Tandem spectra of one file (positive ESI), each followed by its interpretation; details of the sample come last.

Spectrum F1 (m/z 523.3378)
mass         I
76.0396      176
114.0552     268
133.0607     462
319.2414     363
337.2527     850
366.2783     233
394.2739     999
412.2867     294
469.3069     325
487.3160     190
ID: Peaks explained: 394.2739 C26H36NO2+, 133.0607 C4H9N2O3+. [M+H]+ of C28H46N2O7; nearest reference O=C(O)CNC(=O)CNC(=O)CCC(C)C1CCC2C3C(O)CC4CC(O)CCC4(C)C3CC(O)C12C, or a close isomer. Ambiguous: CC(CCC(=O)NCC(=O)O)C1CCC2C3C(O)CC4CC(O)CCC4(C)C3CC(NCC(=O)O)C12C fits too. Eluted at 4.4 min.

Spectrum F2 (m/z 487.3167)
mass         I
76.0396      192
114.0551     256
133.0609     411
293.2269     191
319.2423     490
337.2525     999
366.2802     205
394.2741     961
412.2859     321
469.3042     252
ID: Ion formula C28H43N2O5+; adduct and structure open. Eluted at 4.4 min.

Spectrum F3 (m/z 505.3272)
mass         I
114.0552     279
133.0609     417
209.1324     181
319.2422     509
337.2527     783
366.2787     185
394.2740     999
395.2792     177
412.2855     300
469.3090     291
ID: Fragments: 412.2855 C26H38NO3+, 394.2740 C26H36NO2+, 366.2787 C25H36NO+, 337.2527 C24H33O+, 133.0609 C4H9N2O3+, 114.0552 C5H8NO2+. Ion formula C28H45N2O6+; adduct and structure open. Eluted at 4.4 min.

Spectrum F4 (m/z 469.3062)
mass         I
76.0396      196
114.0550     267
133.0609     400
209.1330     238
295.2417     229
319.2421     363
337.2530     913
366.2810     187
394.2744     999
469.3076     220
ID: Ion formula C28H41N2O4+; adduct and structure open. Eluted at 4.4 min.

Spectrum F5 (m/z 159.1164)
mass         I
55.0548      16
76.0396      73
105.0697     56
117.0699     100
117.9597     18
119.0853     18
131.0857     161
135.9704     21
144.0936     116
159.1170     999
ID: Peaks explained: 131.0857 C10H11+, 117.0699 C9H9+. Ion formula C12H15+; adduct and structure open. Eluted at 4.5 min.

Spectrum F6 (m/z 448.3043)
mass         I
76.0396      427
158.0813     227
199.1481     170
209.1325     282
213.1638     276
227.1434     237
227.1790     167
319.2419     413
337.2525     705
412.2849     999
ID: Ion formula C26H42NO5+; adduct and structure open. Likely class: Steroids and steroid derivatives. Eluted at 4.5 min.

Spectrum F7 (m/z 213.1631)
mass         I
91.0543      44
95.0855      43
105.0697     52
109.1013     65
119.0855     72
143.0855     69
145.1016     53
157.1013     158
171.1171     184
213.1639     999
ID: Main product ions: 171.1171 C13H15+, 157.1013 C12H13+, 145.1016 C11H13+, 143.0855 C11H11+, 119.0855 C9H11+, 109.1013 C8H13+. Ion formula C16H21+; adduct and structure open. Eluted at 4.5 min.

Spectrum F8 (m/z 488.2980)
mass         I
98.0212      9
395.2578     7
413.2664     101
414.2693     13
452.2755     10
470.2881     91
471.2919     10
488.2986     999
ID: Level 2: glycocholic acid | C26H43NO6 | [M+Na]+ | CC(CCC(=O)NCC(=O)O)C1CCC2C3C(O)CC4CC(O)CCC4(C)C3CC(O)C12C Stereochemistry is not determined. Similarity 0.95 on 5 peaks. Eluted at 4.5 min.

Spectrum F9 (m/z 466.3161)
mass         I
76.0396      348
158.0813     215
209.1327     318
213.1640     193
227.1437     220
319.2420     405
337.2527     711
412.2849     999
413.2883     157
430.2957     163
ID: Fragments: 412.2849 C26H38NO3+, 337.2527 C24H33O+, 319.2420 C24H31+, 227.1437 C16H19O+, 209.1327 C16H17+, 76.0396 C2H6NO2+. Neutral formula C26H43NO6 ([M+H]+); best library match glycocholic acid, SMILES CC(CCC(=O)NCC(=O)O)C1CCC2C3C(O)CC4CC(O)CCC4(C)C3CC(O)C12C. Eluted at 4.5 min.

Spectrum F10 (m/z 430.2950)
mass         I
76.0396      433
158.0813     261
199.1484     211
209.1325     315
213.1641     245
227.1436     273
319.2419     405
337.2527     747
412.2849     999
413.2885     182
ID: Ion formula C26H40NO4+; adduct and structure open. Eluted at 4.5 min.

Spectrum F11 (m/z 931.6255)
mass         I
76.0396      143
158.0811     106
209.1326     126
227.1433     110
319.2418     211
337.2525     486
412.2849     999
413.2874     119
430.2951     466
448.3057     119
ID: Ion formula C52H87N2O12+; adduct and structure open. Eluted at 4.5 min.
Candidates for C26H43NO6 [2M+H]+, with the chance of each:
  glycocholic acid, CC(CCC(=O)NCC(=O)O)C1CCC2C3C(O)CC4CC(O)CCC4(C)C3CC(O)C12C, p=0.30
  CC(CCC(=O)NCC(=O)O)C1CCC2C3(O)CCC4CC(O)CCC4(C)C3CC(O)C12C, p=0.08
  glycohyocholic acid, CC(CCC(=O)NCC(=O)O)C1CCC2C3C(O)C(O)C4CC(O)CCC4(C)C3CCC12C, p=0.05
  something else, p=0.57

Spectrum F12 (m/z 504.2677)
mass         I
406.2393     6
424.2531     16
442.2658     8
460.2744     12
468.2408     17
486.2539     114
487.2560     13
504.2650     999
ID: Unknown. Eluted at 4.5 min.

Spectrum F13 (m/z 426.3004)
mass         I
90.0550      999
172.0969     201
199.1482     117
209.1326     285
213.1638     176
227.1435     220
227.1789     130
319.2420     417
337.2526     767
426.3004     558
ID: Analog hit: Ala-DCA | CC(NC(=O)CCC(C)C1CCC2C3CCC4CC(O)CCC4(C)C3CC(O)C12C)C(=O)O | [M+H-2H2O]+ | delta -2.0157 | -H2. Ion formula C27H40NO3+. The link is tentative. Eluted at 4.8 min.

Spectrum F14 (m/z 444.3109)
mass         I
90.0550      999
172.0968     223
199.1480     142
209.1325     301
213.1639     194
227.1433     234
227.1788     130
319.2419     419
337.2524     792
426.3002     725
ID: C27H45NO6, seen as [M+H-2H2O]+. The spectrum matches Ala-CA, CC(NC(=O)CCC(C)C1CCC2C3C(O)CC4CC(O)CCC4(C)C3CC(O)C12C)C(=O)O (MSI level 2). Eluted at 4.8 min.

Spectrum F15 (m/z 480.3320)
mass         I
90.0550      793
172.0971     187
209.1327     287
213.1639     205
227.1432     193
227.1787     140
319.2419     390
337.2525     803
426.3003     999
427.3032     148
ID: Peaks explained: 426.3003 C27H40NO3+, 337.2525 C24H33O+, 319.2419 C24H31+, 213.1639 C16H21+, 209.1327 C16H17+, 90.0550 C3H8NO2+. Neutral formula C27H45NO6 ([M+H]+); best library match Ala-CA, SMILES CC(NC(=O)CCC(C)C1CCC2C3C(O)CC4CC(O)CCC4(C)C3CC(O)C12C)C(=O)O. Could also be Cholylsarcosine (CC(CCC(=O)N(C)CC(=O)O)C1CCC2C3C(O)CC4CC(O)CCC4(C)C3CC(O)C12C). Eluted at 4.8 min.

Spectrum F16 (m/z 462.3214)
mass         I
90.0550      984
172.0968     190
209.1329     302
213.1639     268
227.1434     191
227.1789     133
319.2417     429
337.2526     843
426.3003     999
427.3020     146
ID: [M+H-H2O]+ of Ala-CA (C27H45NO6); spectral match. CC(NC(=O)CCC(C)C1CCC2C3C(O)CC4CC(O)CCC4(C)C3CC(O)C12C)C(=O)O. Eluted at 4.8 min.

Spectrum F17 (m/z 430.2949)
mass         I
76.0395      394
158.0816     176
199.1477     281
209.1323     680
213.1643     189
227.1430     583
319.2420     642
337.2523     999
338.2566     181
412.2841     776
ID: Ion formula C26H40NO4+; adduct and structure open. Eluted at 5.0 min.

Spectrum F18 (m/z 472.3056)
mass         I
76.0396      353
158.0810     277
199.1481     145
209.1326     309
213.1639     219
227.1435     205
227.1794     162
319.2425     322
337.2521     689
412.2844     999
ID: Fragment formulas: 412.2844 C26H38NO3+, 337.2521 C24H33O+. Ion formula C28H42NO5+; adduct and structure open. Eluted at 5.0 min.

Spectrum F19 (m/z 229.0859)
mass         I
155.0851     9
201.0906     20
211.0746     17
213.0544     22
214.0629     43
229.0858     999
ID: Ion formula C14H13O3+; adduct and structure open. Eluted at 5.2 min.

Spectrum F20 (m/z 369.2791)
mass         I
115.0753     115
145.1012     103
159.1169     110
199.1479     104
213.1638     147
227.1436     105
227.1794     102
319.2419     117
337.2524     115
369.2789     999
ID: Ion formula C25H37O2+; adduct and structure open. Likely class: Steroids and steroid derivatives. Eluted at 5.7 min.

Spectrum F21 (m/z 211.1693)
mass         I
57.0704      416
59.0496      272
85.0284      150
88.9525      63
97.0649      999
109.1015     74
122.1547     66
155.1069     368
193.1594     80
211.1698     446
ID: Ion formula C13H23O2+; adduct and structure open. Likely class: Organooxygen compounds. Eluted at 5.7 min.

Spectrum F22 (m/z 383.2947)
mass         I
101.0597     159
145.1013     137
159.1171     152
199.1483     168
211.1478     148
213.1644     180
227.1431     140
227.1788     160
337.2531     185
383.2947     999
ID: Fragment formulas: 337.2531 C24H33O+, 213.1644 C16H21+, 199.1483 C15H19+. Ion formula C26H39O2+; adduct and structure open. Eluted at 6.0 min.

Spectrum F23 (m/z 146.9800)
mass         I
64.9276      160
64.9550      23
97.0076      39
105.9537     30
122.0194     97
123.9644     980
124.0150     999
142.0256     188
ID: Unknown. Eluted at 6.0 min.

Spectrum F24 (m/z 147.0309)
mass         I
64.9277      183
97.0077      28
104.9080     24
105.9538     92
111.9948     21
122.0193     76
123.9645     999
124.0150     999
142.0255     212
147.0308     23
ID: Unknown. Eluted at 6.2 min.

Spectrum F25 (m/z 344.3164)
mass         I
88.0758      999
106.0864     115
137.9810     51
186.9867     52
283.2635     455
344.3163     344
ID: Ion formula C20H42NO3+; adduct and structure open. Eluted at 6.5 min.

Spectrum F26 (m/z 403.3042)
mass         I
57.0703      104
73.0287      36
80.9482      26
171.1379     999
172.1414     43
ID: Ion formula C22H43O6+; adduct and structure open. Eluted at 8.0 min.
Candidates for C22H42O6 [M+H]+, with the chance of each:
  Triethylene glycol bis(2-ethylhexanoate), CCCCC(CC)C(=O)OCCOCCOCCOC(=O)C(CC)CCCC, p=0.46
  CCCCC(CC)C(=O)OC(C)OCCOC(C)OC(=O)C(CC)CCCC, p=0.03
  Span 40, CCCCCCCCCCCCCCCC(=O)OCC(O)C1OCC(O)C1O, p=0.03
  CCCC(CCC)C(=O)OCCOCCOCCOC(=O)C(CCC)CCC (in silico), p=0.03
  something else, p=0.45

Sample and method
MS platform: Q Exactive
Study design: Reference standards of bile acids and related lipids were analysed by LC-MS/MS to build a spectral library. Runs are individual standards, standard mixes, blanks and washes, so no biological comparison is designed.
Run details: run type: standard; method: C18 reverse phase, positive ESI, Q Exactive; material: glycocholic acid
Project: ONR Primary Bile acids
